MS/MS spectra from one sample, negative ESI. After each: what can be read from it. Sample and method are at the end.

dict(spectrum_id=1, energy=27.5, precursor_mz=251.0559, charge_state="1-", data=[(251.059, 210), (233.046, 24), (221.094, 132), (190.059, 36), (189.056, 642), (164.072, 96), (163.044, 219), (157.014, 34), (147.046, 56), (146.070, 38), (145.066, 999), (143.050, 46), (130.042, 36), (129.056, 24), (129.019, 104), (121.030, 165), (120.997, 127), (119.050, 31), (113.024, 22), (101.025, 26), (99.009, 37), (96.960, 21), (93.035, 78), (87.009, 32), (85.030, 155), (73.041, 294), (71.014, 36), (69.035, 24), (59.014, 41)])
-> Ion C12H11O6-, likely [M-H]- of C12H12O6; structure open. Estimated probability 0.94.
Peaks:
  251.059 = C12H11O6- (precursor)
  189.056 = C11H9O3- (CH2O3 lost)
  147.046 = C9H7O2-
  145.066 = C10H9O-
  143.050 = C10H7O-
  129.019 = C5H5O4-
  121.030 = C7H5O2-
  93.035 = C6H5O-
  85.030 = C4H5O2-
  59.014 = C2H3O2-

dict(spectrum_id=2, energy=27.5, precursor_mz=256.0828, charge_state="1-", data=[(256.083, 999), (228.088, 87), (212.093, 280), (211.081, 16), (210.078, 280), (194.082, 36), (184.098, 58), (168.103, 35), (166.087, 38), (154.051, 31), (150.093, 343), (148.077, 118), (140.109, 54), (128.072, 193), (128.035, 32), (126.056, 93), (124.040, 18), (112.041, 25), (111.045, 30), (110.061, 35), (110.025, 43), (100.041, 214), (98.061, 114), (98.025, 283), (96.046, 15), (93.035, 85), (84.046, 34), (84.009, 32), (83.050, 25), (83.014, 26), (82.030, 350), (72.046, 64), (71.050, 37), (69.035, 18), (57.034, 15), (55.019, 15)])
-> Composition C11H14NO6-; not identified further. Class: Carboxylic acids and derivatives. Estimated probability 0.99.
Peaks:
  256.083 = C11H14NO6- (precursor)
  228.088 = C10H14NO5- (CO lost)
  212.093 = C10H14NO4- (CO2 lost)
  210.078 = C10H12NO4- (CH2O2 lost)
  194.082 = C10H12NO3- (CH2O3 lost)
  184.098 = C9H14NO3- (C2O3 lost)
  168.103 = C9H14NO2- (C2O4 lost)
  166.087 = C9H12NO2- (C2H2O4 lost)
  154.051 = C7H8NO3-
  150.093 = C9H12NO-
  148.077 = C9H10NO-
  140.109 = C8H14NO-
  128.072 = C6H10NO2-
  128.035 = C5H6NO3-
  126.056 = C6H8NO2-
  124.040 = C6H6NO2-
  112.041 = C5H6NO2-
  111.045 = C6H7O2-
  110.061 = C6H8NO-
  110.025 = C5H4NO2-
  100.041 = C4H6NO2-
  98.061 = C5H8NO-
  98.025 = C4H4NO2-
  96.046 = C5H6NO-
  93.035 = C6H5O-
  84.046 = C4H6NO-
  84.009 = C3H2NO2-
  83.050 = C5H7O-
  83.014 = C4H3O2-
  82.030 = C4H4NO-
  72.046 = C3H6NO-
  71.050 = C4H7O-
  69.035 = C4H5O-
  57.034 = C3H5O-
  55.019 = C3H3O-

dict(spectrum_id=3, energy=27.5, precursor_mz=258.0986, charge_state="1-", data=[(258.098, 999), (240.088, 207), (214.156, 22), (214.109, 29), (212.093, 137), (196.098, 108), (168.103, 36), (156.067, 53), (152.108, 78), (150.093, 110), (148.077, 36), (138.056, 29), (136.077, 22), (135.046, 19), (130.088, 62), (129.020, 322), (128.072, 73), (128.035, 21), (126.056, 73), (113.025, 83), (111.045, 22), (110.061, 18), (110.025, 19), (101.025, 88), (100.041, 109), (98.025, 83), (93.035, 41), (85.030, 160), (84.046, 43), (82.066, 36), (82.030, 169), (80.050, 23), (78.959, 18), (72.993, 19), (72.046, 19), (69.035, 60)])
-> Composition C11H16NO6-; not identified further. Class: Carboxylic acids and derivatives. Estimated probability 1.00.
Peaks:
  258.098 = C11H16NO6- (precursor)
  240.088 = C11H14NO5- (H2O lost)
  214.109 = C10H16NO4- (CO2 lost)
  212.093 = C10H14NO4- (CH2O2 lost)
  196.098 = C10H14NO3- (CH2O3 lost)
  168.103 = C9H14NO2- (C2H2O4 lost)
  156.067 = C7H10NO3-
  152.108 = C9H14NO-
  150.093 = C9H12NO-
  148.077 = C9H10NO-
  138.056 = C7H8NO2-
  136.077 = C8H10NO-
  135.046 = C8H7O2-
  130.088 = C6H12NO2-
  129.020 = C5H5O4-
  128.072 = C6H10NO2-
  128.035 = C5H6NO3-
  126.056 = C6H8NO2-
  113.025 = C5H5O3-
  111.045 = C6H7O2-
  110.061 = C6H8NO-
  110.025 = C5H4NO2-
  101.025 = C4H5O3-
  100.041 = C4H6NO2-
  98.025 = C4H4NO2-
  93.035 = C6H5O-
  85.030 = C4H5O2-
  84.046 = C4H6NO-
  82.066 = C5H8N-
  82.030 = C4H4NO-
  80.050 = C5H6N-
  72.993 = C2HO3-
  72.046 = C3H6NO-
  69.035 = C4H5O-

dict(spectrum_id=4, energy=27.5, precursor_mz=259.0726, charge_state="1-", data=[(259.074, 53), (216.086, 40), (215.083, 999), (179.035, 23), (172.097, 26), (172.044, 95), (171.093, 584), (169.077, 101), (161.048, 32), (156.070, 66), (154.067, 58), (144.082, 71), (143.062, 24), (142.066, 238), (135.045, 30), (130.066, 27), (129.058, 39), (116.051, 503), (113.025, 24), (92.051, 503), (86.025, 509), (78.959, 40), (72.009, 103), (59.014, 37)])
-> Composition C13H11N2O4-; not identified further. Estimated probability 1.00.
Peaks:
  259.074 = C13H11N2O4- (precursor)
  215.083 = C12H11N2O2- (CO2 lost)
  171.093 = C11H11N2- (C2O4 lost)
  169.077 = C11H9N2- (C2H2O4 lost)
  154.067 = C11H8N-
  144.082 = C10H10N-
  142.066 = C10H8N-
  116.051 = C8H6N-
  92.051 = C6H6N-
  86.025 = C3H4NO2-
  72.009 = C2H2NO2-

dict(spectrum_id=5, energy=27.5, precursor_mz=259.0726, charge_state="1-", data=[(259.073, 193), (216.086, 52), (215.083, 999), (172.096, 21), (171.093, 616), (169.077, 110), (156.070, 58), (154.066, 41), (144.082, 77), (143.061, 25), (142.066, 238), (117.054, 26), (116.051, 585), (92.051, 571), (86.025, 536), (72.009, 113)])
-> Composition C13H11N2O4-; not identified further. Class: Harmala alkaloids. Estimated probability 1.00.
Peaks:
  259.073 = C13H11N2O4- (precursor)
  215.083 = C12H11N2O2- (CO2 lost)
  171.093 = C11H11N2- (C2O4 lost)
  169.077 = C11H9N2- (C2H2O4 lost)
  154.066 = C11H8N-
  144.082 = C10H10N-
  142.066 = C10H8N-
  116.051 = C8H6N-
  92.051 = C6H6N-
  86.025 = C3H4NO2-
  72.009 = C2H2NO2-

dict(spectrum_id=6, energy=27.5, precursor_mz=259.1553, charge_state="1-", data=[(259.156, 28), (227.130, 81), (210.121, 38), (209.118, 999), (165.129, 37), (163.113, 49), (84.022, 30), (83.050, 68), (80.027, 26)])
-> Ion C13H23O5-, likely [M-H]- of C13H24O5; structure open. Estimated probability 0.99.
Peaks:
  259.156 = C13H23O5- (precursor)
  227.130 = C12H19O4- (CH4O lost)
  209.118 = C12H17O3- (CH6O2 lost)
  163.113 = C11H15O- (C2H8O4 lost)
  83.050 = C5H7O-

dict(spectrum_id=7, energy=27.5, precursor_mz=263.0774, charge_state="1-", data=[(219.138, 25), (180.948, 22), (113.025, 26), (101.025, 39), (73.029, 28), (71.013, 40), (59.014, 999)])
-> Ion C10H15O8-, likely [M-H]- of C10H16O8; structure open. Estimated probability 0.80.
Peaks:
  71.013 = C3H3O2-
  59.014 = C2H3O2-

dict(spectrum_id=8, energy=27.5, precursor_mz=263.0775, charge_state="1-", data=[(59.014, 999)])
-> Ion C10H15O8-, likely [M-H]- of C10H16O8; structure open. Estimated probability 0.81.
Peaks:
  59.014 = C2H3O2-

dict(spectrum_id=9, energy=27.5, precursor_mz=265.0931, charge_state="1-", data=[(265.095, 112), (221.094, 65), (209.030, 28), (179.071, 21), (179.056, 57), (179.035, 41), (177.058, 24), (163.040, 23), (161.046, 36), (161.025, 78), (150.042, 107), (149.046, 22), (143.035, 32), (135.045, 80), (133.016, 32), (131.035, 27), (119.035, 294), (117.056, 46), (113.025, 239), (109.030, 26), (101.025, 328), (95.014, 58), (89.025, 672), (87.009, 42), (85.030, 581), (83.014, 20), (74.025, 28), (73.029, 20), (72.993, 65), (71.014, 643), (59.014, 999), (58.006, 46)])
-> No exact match. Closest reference: 2-methylidene-4-[(2R,3R,4S,5S,6R)-3,4,5-trihydroxy-6-(hydroxymethyl)oxan-2-yl]oxybutanoic acid, C=C(CCOC1OC(CO)C(O)C(O)C1O)C(=O)O ([M-H]- 277.0929), shifted by -12.0000 (-C). That gives C10H18O8 ([M-H]-). The link is tentative.
Peaks:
  265.095 = C10H17O8- (precursor)
  143.035 = C6H7O4-
  131.035 = C5H7O4-
  119.035 = C4H7O4-
  113.025 = C5H5O3-
  101.025 = C4H5O3-
  95.014 = C5H3O2-
  89.025 = C3H5O3-
  87.009 = C3H3O3-
  85.030 = C4H5O2-
  83.014 = C4H3O2-
  73.029 = C3H5O2-
  72.993 = C2HO3-
  71.014 = C3H3O2-
  59.014 = C2H3O2-

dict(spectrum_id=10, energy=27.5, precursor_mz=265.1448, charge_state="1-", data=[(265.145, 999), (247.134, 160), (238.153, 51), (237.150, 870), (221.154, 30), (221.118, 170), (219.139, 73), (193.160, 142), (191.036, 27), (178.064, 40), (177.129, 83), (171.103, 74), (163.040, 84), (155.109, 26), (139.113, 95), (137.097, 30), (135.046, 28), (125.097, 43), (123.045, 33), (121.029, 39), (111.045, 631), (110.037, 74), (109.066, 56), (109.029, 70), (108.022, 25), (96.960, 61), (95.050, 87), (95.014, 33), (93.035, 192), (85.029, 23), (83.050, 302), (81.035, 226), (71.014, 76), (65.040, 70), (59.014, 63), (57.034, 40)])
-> Composition C15H21O4-; not identified further. Estimated probability 1.00.
Peaks:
  265.145 = C15H21O4- (precursor)
  247.134 = C15H19O3- (H2O lost)
  237.150 = C14H21O3- (CO lost)
  221.118 = C13H17O3- (C2H4O lost)
  219.139 = C14H19O2- (CH2O2 lost)
  193.160 = C13H21O- (C2O3 lost)
  177.129 = C12H17O- (C3H4O3 lost)
  171.103 = C9H15O3- (C6H6O lost)
  163.040 = C9H7O3-
  139.113 = C9H15O-
  125.097 = C8H13O-
  121.029 = C7H5O2-
  111.045 = C6H7O2-
  109.066 = C7H9O-
  109.029 = C6H5O2-
  95.050 = C6H7O-
  93.035 = C6H5O-
  83.050 = C5H7O-
  81.035 = C5H5O-
  71.014 = C3H3O2-
  65.040 = C5H5-
  59.014 = C2H3O2-
  57.034 = C3H5O-

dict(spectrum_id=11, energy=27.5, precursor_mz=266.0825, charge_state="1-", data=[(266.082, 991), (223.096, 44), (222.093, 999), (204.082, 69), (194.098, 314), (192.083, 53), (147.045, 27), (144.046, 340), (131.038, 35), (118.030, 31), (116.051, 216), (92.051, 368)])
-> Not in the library, but it fragments like (2-oxo-2,3-dihydro-1H-indol-3-yl)acetic acid (O=C(O)CC1C(O)=Nc2ccccc21) offset by +76.0313 = +C6H4. That gives C16H13NO3 ([M-H]-). The formula is firmer than the structure.
Peaks:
  266.082 = C16H12NO3- (precursor)
  222.093 = C15H12NO- (CO2 lost)
  204.082 = C15H10N- (CH2O3 lost)
  194.098 = C14H12N- (C2O3 lost)
  192.083 = C14H10N- (C2H2O3 lost)
  144.046 = C9H6NO-
  118.030 = C7H4NO-
  116.051 = C8H6N-

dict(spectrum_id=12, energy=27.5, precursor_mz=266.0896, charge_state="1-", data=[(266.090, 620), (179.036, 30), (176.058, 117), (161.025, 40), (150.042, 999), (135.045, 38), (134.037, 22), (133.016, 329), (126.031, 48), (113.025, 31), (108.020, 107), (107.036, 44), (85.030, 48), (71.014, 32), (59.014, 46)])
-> Level 2: 2'-Deoxyguanosine | C10H13N5O4 | [M-H]- | N=c1nc(O)c2ncn(C3CC(O)C(CO)O3)c2[nH]1. Belongs to Nucleosides, nucleotides, and analogues > Purine nucleosides.
Peaks:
  266.090 = C10H12N5O4- (precursor)
  176.058 = C7H6N5O- (C3H6O3 lost)
  150.042 = C5H4N5O-
  134.037 = C6H4N3O-
  126.031 = C4H4N3O2-
  108.020 = C4H2N3O-
  107.036 = C4H3N4-
  59.014 = C2H3O2-

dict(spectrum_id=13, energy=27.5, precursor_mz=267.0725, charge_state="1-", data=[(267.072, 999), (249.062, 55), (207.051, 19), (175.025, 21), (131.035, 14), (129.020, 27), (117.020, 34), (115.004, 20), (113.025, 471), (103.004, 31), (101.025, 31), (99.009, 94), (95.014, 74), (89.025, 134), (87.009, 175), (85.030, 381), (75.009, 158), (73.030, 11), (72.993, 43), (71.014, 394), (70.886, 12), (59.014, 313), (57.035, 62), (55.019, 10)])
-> Ion C9H15O9-, likely [M-H]- of C9H16O9; structure open. Estimated probability 0.99.
Peaks:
  267.072 = C9H15O9- (precursor)
  249.062 = C9H13O8- (H2O lost)
  207.051 = C7H11O7- (C2H4O2 lost)
  175.025 = C6H7O6- (C3H8O3 lost)
  129.020 = C5H5O4-
  117.020 = C4H5O4-
  115.004 = C4H3O4-
  113.025 = C5H5O3-
  103.004 = C3H3O4-
  101.025 = C4H5O3-
  99.009 = C4H3O3-
  95.014 = C5H3O2-
  89.025 = C3H5O3-
  87.009 = C3H3O3-
  85.030 = C4H5O2-
  75.009 = C2H3O3-
  72.993 = C2HO3-
  71.014 = C3H3O2-
  59.014 = C2H3O2-
  57.035 = C3H5O-
Ranked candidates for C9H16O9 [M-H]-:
  O=C(O)C1OC(OCC(O)CO)C(O)C(O)C1O (in silico) 6%
  O=C(O)C1OC(C(O)C(O)CO)C(O)C(O)C1O 5%
  O=C(O)C1OC(OC(CO)CO)C(O)C(O)C1O (in silico) 4%
  none of these 85%

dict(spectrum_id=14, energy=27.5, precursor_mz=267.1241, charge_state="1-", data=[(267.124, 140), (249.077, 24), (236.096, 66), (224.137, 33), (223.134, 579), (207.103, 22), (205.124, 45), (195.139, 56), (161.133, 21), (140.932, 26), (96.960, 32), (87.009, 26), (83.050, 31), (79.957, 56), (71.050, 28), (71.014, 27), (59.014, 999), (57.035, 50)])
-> Ion C14H19O5-, likely [M-H]- of C14H20O5; structure open. Estimated probability 0.96.
Peaks:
  267.124 = C14H19O5- (precursor)
  223.134 = C13H19O3- (CO2 lost)
  205.124 = C13H17O2- (CH2O3 lost)
  195.139 = C12H19O2- (C2O3 lost)
  59.014 = C2H3O2-
  57.035 = C3H5O-

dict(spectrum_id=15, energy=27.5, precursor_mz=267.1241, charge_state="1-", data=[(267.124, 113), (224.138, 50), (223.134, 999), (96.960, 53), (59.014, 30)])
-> Ion C14H19O5-, likely [M-H]- of C14H20O5; structure open. Estimated probability 0.98.
Peaks:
  267.124 = C14H19O5- (precursor)
  223.134 = C13H19O3- (CO2 lost)

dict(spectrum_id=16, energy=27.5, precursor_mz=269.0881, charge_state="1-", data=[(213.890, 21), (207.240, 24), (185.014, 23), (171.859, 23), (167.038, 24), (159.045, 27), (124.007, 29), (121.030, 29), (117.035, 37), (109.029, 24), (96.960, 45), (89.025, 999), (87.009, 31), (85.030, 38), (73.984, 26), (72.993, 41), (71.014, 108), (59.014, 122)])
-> Composition C9H17O9-; not identified further. Estimated probability 0.99.
Peaks:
  89.025 = C3H5O3-
  72.993 = C2HO3-
  71.014 = C3H3O2-
  59.014 = C2H3O2-

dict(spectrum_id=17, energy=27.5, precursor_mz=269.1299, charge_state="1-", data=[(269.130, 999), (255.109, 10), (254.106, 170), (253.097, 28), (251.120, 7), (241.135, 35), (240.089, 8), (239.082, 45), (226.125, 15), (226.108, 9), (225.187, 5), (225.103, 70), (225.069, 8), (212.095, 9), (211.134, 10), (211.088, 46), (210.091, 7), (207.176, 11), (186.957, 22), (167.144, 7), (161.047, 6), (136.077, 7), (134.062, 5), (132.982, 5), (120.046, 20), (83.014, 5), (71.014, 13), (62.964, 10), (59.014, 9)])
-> Ion C16H17N2O2-, likely [M-H]- of C16H18N2O2; structure open. Estimated probability 0.97.
Peaks:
  269.130 = C16H17N2O2- (precursor)
  254.106 = C15H14N2O2-•
  251.120 = C16H15N2O- (H2O lost)
  241.135 = C15H17N2O- (CO lost)
  239.082 = C14H11N2O2- (C2H6 lost)
  226.125 = C15H16NO- (HNCO lost)
  225.103 = C14H13N2O- (C2H4O lost)
  211.088 = C13H11N2O- (C3H6O lost)
  136.077 = C8H10NO-
  120.046 = C7H6NO-
  71.014 = C3H3O2-
  59.014 = C2H3O2-

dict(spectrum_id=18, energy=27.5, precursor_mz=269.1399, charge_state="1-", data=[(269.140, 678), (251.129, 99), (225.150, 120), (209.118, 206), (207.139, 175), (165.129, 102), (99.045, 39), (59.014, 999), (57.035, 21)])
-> Composition C14H21O5-; not identified further. Estimated probability 1.00.
Peaks:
  269.140 = C14H21O5- (precursor)
  251.129 = C14H19O4- (H2O lost)
  225.150 = C13H21O3- (CO2 lost)
  209.118 = C12H17O3- (C2H4O2 lost)
  207.139 = C13H19O2- (CH2O3 lost)
  165.129 = C11H17O-
  59.014 = C2H3O2-

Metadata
Organism listed for the study: Phyllostachys edulis
Instrument: Q Exactive
Data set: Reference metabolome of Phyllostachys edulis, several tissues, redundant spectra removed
